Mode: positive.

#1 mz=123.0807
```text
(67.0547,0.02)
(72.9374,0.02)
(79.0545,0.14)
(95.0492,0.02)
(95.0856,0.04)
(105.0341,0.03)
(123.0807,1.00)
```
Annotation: C8H11O+; most likely C8H10O as [M+H]+. No structure assigned. Estimated probability 0.98. It comes off at 34 s.
Assigned peaks: m/z 67.0547 C5H7+ | m/z 79.0545 C6H7+ | m/z 95.0492 C6H7O+ | m/z 95.0856 C7H11+ | m/z 123.0807 C8H11O+ (precursor)

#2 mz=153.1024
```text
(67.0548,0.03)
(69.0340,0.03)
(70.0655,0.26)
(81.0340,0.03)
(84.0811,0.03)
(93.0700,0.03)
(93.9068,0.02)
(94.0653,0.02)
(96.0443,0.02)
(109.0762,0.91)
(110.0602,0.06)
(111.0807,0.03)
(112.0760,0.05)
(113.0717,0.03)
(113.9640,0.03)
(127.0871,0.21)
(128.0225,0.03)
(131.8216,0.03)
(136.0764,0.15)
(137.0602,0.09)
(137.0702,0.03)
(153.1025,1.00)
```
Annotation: Ion formula C8H13N2O+; adduct and structure open. Estimated probability 0.99. It comes off at 36 s.
Assigned peaks: m/z 70.0655 C4H8N+ | m/z 109.0762 C6H9N2+ | m/z 110.0602 C6H8NO+ | m/z 112.0760 C6H10NO+ | m/z 127.0871 C6H11N2O+ | m/z 136.0764 C8H10NO+ | m/z 153.1025 C8H13N2O+ (precursor)

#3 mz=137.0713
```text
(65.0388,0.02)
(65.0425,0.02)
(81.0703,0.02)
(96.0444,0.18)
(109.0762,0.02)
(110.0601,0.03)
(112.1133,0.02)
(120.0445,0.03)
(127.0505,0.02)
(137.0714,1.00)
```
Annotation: Ion formula C7H9N2O+; adduct and structure open. Estimated probability 0.99. It comes off at 37 s.
Assigned peaks: m/z 65.0388 C5H5+ | m/z 81.0703 C6H9+ | m/z 96.0444 C5H6NO+ | m/z 109.0762 C6H9N2+ | m/z 110.0601 C6H8NO+ | m/z 120.0445 C7H6NO+ | m/z 137.0714 C7H9N2O+ (precursor)

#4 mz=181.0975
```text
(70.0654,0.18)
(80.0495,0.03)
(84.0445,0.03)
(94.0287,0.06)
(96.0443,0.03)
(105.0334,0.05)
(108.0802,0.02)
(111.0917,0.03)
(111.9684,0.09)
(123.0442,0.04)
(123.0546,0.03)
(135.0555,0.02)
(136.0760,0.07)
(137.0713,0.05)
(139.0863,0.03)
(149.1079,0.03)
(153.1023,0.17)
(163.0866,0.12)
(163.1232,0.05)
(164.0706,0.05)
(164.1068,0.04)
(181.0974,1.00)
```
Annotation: Ion formula C9H13N2O2+; adduct and structure open. Possibly formed in the source. Estimated probability 0.99. It comes off at 37 s.
Assigned peaks: m/z 70.0654 C4H8N+ | m/z 80.0495 C5H6N+ | m/z 84.0445 C4H6NO+ | m/z 94.0287 C5H4NO+ | m/z 96.0443 C5H6NO+ | m/z 105.0334 C7H5O+ | m/z 108.0802 C7H10N+ | m/z 111.0917 C6H11N2+ | m/z 123.0442 C7H7O2+ | m/z 123.0546 C6H7N2O+ | m/z 135.0555 C7H7N2O+ | m/z 136.0760 C8H10NO+ | m/z 137.0713 C7H9N2O+ | m/z 139.0863 C7H11N2O+ | m/z 153.1023 C8H13N2O+ | m/z 163.0866 C9H11N2O+ | m/z 164.0706 C9H10NO2+ | m/z 181.0974 C9H13N2O2+ (precursor)

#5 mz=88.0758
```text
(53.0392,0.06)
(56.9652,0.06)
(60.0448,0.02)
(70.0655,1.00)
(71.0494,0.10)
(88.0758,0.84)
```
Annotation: Ion formula C4H10NO+; adduct and structure open. Possibly formed in the source. Estimated probability 0.92. It comes off at 40 s.
Assigned peaks: m/z 53.0392 C4H5+ | m/z 70.0655 C4H8N+ | m/z 71.0494 C4H7O+ | m/z 88.0758 C4H10NO+ (precursor)

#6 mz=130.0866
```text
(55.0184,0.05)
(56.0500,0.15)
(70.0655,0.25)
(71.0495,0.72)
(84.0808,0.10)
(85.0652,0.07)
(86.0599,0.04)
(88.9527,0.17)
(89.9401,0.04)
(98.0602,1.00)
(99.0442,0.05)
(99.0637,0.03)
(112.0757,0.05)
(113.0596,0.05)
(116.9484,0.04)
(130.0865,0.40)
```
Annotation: C6H12NO2+; most likely C6H11NO2 as [M+H]+. No structure assigned. Estimated probability 0.77. It comes off at 40 s.
Assigned peaks: m/z 55.0184 C3H3O+ | m/z 56.0500 C3H6N+ | m/z 70.0655 C4H8N+ | m/z 71.0495 C4H7O+ | m/z 84.0808 C5H10N+ | m/z 85.0652 C5H9O+ | m/z 98.0602 C5H8NO+ | m/z 99.0442 C5H7O2+ | m/z 112.0757 C6H10NO+ | m/z 113.0596 C6H9O2+ | m/z 130.0865 C6H12NO2+ (precursor)

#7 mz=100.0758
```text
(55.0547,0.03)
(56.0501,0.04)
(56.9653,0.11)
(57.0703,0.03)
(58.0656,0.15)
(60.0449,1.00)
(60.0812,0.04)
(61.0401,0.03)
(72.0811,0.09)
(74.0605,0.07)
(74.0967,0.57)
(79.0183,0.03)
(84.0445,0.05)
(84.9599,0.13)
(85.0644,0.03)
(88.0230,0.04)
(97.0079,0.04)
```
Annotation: Ion formula C5H10NO+; adduct and structure open. Estimated probability 0.97. It comes off at 41 s.
Assigned peaks: m/z 58.0656 C3H8N+ | m/z 60.0449 C2H6NO+ | m/z 72.0811 C4H10N+ | m/z 74.0605 C3H8NO+ | m/z 84.0445 C4H6NO+

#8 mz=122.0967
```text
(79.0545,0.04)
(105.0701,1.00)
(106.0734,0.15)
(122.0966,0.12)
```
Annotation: Ion formula C8H12N+; adduct and structure open. Class: Benzene and substituted derivatives. Estimated probability 1.00. It comes off at 41 s.
Assigned peaks: m/z 105.0701 C8H9+ | m/z 122.0966 C8H12N+ (precursor)

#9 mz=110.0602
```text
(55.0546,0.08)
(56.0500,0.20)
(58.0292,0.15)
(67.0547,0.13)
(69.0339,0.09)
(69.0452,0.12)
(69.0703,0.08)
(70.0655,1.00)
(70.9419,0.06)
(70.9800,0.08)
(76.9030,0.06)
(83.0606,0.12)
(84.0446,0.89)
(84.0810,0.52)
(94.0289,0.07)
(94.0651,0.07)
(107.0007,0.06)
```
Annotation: Ion formula C6H8NO+; adduct and structure open. Estimated probability 1.00. It comes off at 42 s.
Assigned peaks: m/z 55.0546 C4H7+ | m/z 56.0500 C3H6N+ | m/z 58.0292 C2H4NO+ | m/z 67.0547 C5H7+ | m/z 69.0339 C4H5O+ | m/z 84.0446 C4H6NO+ | m/z 94.0289 C5H4NO+

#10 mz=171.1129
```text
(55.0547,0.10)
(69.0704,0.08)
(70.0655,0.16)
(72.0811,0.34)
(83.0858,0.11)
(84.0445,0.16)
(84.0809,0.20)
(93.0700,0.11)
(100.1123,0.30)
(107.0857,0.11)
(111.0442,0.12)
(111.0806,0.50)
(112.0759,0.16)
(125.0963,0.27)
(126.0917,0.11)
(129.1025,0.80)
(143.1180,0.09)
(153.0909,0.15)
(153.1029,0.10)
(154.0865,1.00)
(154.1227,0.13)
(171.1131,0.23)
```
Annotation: Ion formula C8H15N2O2+; adduct and structure open. Estimated probability 1.00. It comes off at 43 s.
Assigned peaks: m/z 55.0547 C4H7+ | m/z 69.0704 C5H9+ | m/z 70.0655 C4H8N+ | m/z 72.0811 C4H10N+ | m/z 83.0858 C6H11+ | m/z 84.0445 C4H6NO+ | m/z 84.0809 C5H10N+ | m/z 93.0700 C7H9+ | m/z 100.1123 C6H14N+ | m/z 111.0442 C6H7O2+ | m/z 111.0806 C7H11O+ | m/z 112.0759 C6H10NO+ | m/z 126.0917 C7H12NO+ | m/z 129.1025 C6H13N2O+ | m/z 143.1180 C7H15N2O+ | m/z 153.1029 C8H13N2O+ | m/z 154.0865 C8H12NO2+ | m/z 171.1131 C8H15N2O2+ (precursor)

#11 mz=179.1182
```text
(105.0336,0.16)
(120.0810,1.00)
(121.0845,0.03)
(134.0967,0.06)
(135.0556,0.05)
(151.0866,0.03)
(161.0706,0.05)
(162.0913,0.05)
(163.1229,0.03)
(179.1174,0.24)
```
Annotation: Ion formula C10H15N2O+; adduct and structure open. Estimated probability 1.00. It comes off at 43 s.
Assigned peaks: m/z 105.0336 C7H5O+ | m/z 120.0810 C8H10N+ | m/z 134.0967 C9H12N+ | m/z 135.0556 C7H7N2O+ | m/z 162.0913 C10H12NO+ | m/z 179.1174 C10H15N2O+ (precursor)

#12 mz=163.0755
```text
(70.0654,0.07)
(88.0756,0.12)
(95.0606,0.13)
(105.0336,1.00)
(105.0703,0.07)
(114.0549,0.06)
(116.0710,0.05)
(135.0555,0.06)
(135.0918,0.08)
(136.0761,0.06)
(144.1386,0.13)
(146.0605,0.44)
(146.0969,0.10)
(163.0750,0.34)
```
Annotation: Ion formula C10H11O2+; adduct and structure open. Estimated probability 1.00. It comes off at 43 s.
Candidates for C10H10O2 [M+H]+, with the chance of each: Benzoylacetone, CC(=O)CC(=O)c1ccccc1: 27% | Allyl benzoate, C=CCOC(=O)c1ccccc1: 6% | not listed: 67%
Assigned peaks: m/z 105.0336 C7H5O+ | m/z 105.0703 C8H9+ | m/z 163.0750 C10H11O2+ (precursor)

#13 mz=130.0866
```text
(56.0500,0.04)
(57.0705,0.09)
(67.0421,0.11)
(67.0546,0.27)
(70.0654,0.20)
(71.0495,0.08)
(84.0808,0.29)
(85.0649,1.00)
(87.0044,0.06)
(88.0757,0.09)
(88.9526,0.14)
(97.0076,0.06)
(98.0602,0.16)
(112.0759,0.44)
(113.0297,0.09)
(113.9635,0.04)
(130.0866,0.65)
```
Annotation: C6H12NO2+; most likely C6H11NO2 as [M+H]+. No structure assigned. Estimated probability 0.85. It comes off at 46 s.
Assigned peaks: m/z 56.0500 C3H6N+ | m/z 57.0705 C4H9+ | m/z 67.0546 C5H7+ | m/z 70.0654 C4H8N+ | m/z 71.0495 C4H7O+ | m/z 84.0808 C5H10N+ | m/z 85.0649 C5H9O+ | m/z 88.0757 C4H10NO+ | m/z 98.0602 C5H8NO+ | m/z 112.0759 C6H10NO+ | m/z 130.0866 C6H12NO2+ (precursor)

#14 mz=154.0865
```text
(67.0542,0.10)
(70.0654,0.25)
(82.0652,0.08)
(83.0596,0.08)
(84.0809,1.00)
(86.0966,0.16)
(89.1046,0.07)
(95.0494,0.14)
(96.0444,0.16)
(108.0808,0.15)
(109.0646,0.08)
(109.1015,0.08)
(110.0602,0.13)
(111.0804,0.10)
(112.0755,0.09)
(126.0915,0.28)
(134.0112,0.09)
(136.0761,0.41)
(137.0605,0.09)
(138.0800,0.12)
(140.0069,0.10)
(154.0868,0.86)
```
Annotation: Ion formula C8H12NO2+; adduct and structure open. Estimated probability 1.00. It comes off at 46 s.
Assigned peaks: m/z 67.0542 C5H7+ | m/z 70.0654 C4H8N+ | m/z 82.0652 C5H8N+ | m/z 84.0809 C5H10N+ | m/z 95.0494 C6H7O+ | m/z 96.0444 C5H6NO+ | m/z 108.0808 C7H10N+ | m/z 109.0646 C7H9O+ | m/z 110.0602 C6H8NO+ | m/z 111.0804 C7H11O+ | m/z 112.0755 C6H10NO+ | m/z 126.0915 C7H12NO+ | m/z 136.0761 C8H10NO+ | m/z 137.0605 C8H9O2+ | m/z 154.0868 C8H12NO2+ (precursor)

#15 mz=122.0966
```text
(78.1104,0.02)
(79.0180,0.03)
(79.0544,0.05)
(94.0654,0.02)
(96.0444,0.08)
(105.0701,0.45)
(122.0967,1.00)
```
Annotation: Ion formula C8H12N+; adduct and structure open. Class: Benzene and substituted derivatives. Estimated probability 1.00. It comes off at 47 s.
Assigned peaks: m/z 79.0544 C6H7+ | m/z 94.0654 C6H8N+ | m/z 105.0701 C8H9+ | m/z 122.0967 C8H12N+ (precursor)

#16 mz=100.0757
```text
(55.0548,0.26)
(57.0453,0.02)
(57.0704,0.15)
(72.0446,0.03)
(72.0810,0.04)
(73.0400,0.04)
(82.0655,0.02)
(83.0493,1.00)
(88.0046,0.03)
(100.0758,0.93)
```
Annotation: Ion formula C5H10NO+; adduct and structure open. Estimated probability 1.00. It comes off at 48 s.
Assigned peaks: m/z 55.0548 C4H7+ | m/z 57.0704 C4H9+ | m/z 83.0493 C5H7O+ | m/z 100.0758 C5H10NO+ (precursor)

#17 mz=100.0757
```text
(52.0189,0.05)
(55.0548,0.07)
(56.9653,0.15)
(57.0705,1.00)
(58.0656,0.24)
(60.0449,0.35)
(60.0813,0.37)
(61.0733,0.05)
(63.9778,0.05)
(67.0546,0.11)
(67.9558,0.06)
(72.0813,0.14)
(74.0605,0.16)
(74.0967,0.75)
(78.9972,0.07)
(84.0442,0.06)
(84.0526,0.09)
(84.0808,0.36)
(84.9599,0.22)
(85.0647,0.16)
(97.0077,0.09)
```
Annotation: Ion formula C5H10NO+; adduct and structure open. Estimated probability 0.99. It comes off at 48 s.
Candidates, with the chance of each: Butyl isocyanate, CCCCN=C=O as [M+H]+: 15% | Cyclopentenone, O=C1C=CCC1 as [M+NH4]+: 4% | not listed: 81%
Assigned peaks: m/z 52.0189 C3H2N+ | m/z 55.0548 C4H7+ | m/z 57.0705 C4H9+ | m/z 58.0656 C3H8N+ | m/z 60.0449 C2H6NO+ | m/z 72.0813 C4H10N+ | m/z 74.0605 C3H8NO+ | m/z 84.0442 C4H6NO+

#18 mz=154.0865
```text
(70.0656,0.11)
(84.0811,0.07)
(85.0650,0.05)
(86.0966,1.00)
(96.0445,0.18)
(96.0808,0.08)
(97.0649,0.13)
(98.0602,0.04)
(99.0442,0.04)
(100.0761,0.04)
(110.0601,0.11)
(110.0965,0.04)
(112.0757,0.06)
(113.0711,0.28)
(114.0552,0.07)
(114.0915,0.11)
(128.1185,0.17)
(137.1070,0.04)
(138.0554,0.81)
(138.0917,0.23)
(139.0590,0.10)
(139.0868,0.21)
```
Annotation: Ion formula C8H12NO2+; adduct and structure open. Estimated probability 0.95. It comes off at 49 s.
Assigned peaks: m/z 70.0656 C4H8N+ | m/z 84.0811 C5H10N+ | m/z 85.0650 C5H9O+ | m/z 96.0445 C5H6NO+ | m/z 96.0808 C6H10N+ | m/z 97.0649 C6H9O+ | m/z 99.0442 C5H7O2+ | m/z 110.0601 C6H8NO+ | m/z 110.0965 C7H12N+ | m/z 112.0757 C6H10NO+ | m/z 114.0552 C5H8NO2+ | m/z 138.0554 C7H8NO2+

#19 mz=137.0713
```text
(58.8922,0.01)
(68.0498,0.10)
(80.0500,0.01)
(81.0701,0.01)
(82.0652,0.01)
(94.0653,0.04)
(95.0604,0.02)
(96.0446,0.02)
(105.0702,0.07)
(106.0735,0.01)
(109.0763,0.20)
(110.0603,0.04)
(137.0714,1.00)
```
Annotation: Ion formula C7H9N2O+; adduct and structure open. Estimated probability 0.98. It comes off at 50 s.
Assigned peaks: m/z 68.0498 C4H6N+ | m/z 80.0500 C5H6N+ | m/z 81.0701 C6H9+ | m/z 82.0652 C5H8N+ | m/z 94.0653 C6H8N+ | m/z 95.0604 C5H7N2+ | m/z 96.0446 C5H6NO+ | m/z 109.0763 C6H9N2+ | m/z 110.0603 C6H8NO+ | m/z 137.0714 C7H9N2O+ (precursor)

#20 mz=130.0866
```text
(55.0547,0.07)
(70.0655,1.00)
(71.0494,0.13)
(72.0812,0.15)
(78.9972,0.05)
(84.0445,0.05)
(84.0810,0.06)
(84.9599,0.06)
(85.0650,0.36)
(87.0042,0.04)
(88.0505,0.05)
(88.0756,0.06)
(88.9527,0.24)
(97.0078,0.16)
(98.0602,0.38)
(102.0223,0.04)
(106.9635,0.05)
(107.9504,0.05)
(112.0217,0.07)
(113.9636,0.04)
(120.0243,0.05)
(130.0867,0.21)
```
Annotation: Ion formula C6H12NO2+; adduct and structure open. Possibly formed in the source. Estimated probability 1.00. It comes off at 51 s.
Assigned peaks: m/z 55.0547 C4H7+ | m/z 70.0655 C4H8N+ | m/z 71.0494 C4H7O+ | m/z 72.0812 C4H10N+ | m/z 84.0445 C4H6NO+ | m/z 84.0810 C5H10N+ | m/z 85.0650 C5H9O+ | m/z 88.0756 C4H10NO+ | m/z 98.0602 C5H8NO+ | m/z 130.0867 C6H12NO2+ (precursor)

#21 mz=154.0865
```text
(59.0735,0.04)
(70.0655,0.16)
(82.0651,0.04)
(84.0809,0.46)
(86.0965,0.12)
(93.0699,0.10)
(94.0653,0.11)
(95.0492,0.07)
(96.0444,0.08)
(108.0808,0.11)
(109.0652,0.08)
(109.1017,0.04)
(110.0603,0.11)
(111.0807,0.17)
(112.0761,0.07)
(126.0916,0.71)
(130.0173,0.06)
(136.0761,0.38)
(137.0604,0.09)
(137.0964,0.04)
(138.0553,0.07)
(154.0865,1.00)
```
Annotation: Ion formula C8H12NO2+; adduct and structure open. Estimated probability 1.00. It comes off at 52 s.
Assigned peaks: m/z 70.0655 C4H8N+ | m/z 82.0651 C5H8N+ | m/z 84.0809 C5H10N+ | m/z 93.0699 C7H9+ | m/z 94.0653 C6H8N+ | m/z 95.0492 C6H7O+ | m/z 96.0444 C5H6NO+ | m/z 108.0808 C7H10N+ | m/z 109.0652 C7H9O+ | m/z 110.0603 C6H8NO+ | m/z 111.0807 C7H11O+ | m/z 112.0761 C6H10NO+ | m/z 126.0916 C7H12NO+ | m/z 136.0761 C8H10NO+ | m/z 137.0604 C8H9O2+ | m/z 138.0553 C7H8NO2+ | m/z 154.0865 C8H12NO2+ (precursor)

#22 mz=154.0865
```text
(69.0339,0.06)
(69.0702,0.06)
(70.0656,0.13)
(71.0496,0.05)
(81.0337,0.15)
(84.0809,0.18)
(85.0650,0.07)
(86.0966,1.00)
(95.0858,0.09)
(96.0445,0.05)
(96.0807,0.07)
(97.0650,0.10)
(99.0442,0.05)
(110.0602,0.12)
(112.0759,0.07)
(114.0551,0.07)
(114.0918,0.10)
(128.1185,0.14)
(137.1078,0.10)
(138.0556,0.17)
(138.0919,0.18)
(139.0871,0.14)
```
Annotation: Ion formula C8H12NO2+; adduct and structure open. Estimated probability 0.92. It comes off at 52 s.
Assigned peaks: m/z 69.0339 C4H5O+ | m/z 69.0702 C5H9+ | m/z 70.0656 C4H8N+ | m/z 71.0496 C4H7O+ | m/z 81.0337 C5H5O+ | m/z 84.0809 C5H10N+ | m/z 85.0650 C5H9O+ | m/z 95.0858 C7H11+ | m/z 96.0445 C5H6NO+ | m/z 96.0807 C6H10N+ | m/z 97.0650 C6H9O+ | m/z 99.0442 C5H7O2+ | m/z 110.0602 C6H8NO+ | m/z 112.0759 C6H10NO+ | m/z 114.0551 C5H8NO2+ | m/z 138.0556 C7H8NO2+

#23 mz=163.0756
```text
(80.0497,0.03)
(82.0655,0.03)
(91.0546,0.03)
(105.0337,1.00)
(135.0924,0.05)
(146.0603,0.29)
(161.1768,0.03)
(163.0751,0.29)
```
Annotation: Ion formula C10H11O2+; adduct and structure open. Estimated probability 1.00. It comes off at 53 s.
Candidates for C10H10O2 [M+H]+, with the chance of each: Benzoylacetone, CC(=O)CC(=O)c1ccccc1: 27% | Allyl benzoate, C=CCOC(=O)c1ccccc1: 6% | not listed: 67%
Assigned peaks: m/z 105.0337 C7H5O+ | m/z 163.0751 C10H11O2+ (precursor)

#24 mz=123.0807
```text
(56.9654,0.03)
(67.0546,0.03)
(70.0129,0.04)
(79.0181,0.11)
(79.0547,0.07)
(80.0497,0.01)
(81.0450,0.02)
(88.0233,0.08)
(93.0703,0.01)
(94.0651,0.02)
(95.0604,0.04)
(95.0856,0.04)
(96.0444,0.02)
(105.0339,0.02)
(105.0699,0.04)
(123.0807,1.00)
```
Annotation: C8H11O+; most likely C8H10O as [M+H]+. No structure assigned. Estimated probability 0.93. It comes off at 55 s.
Assigned peaks: m/z 67.0546 C5H7+ | m/z 79.0181 C5H3O+ | m/z 79.0547 C6H7+ | m/z 93.0703 C7H9+ | m/z 95.0856 C7H11+ | m/z 105.0699 C8H9+ | m/z 123.0807 C8H11O+ (precursor)

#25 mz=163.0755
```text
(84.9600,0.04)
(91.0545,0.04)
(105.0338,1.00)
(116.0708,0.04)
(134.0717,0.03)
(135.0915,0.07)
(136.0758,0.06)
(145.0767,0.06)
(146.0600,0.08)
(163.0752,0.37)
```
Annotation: Ion formula C10H11O2+; adduct and structure open. Possibly formed in the source. Estimated probability 1.00. It comes off at 59 s.
Assigned peaks: m/z 105.0338 C7H5O+ | m/z 163.0752 C10H11O2+ (precursor)

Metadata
Species: Homo sapiens
Acquired on: Q Exactive
Preparation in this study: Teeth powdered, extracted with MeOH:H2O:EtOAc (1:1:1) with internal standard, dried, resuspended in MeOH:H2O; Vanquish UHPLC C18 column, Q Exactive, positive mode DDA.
Treatment: hydrogen peroxide bleaching
Method: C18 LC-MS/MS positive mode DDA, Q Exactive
Material: tooth crown (enamel and dentin)
Study: phase 3 300 human teeth samples
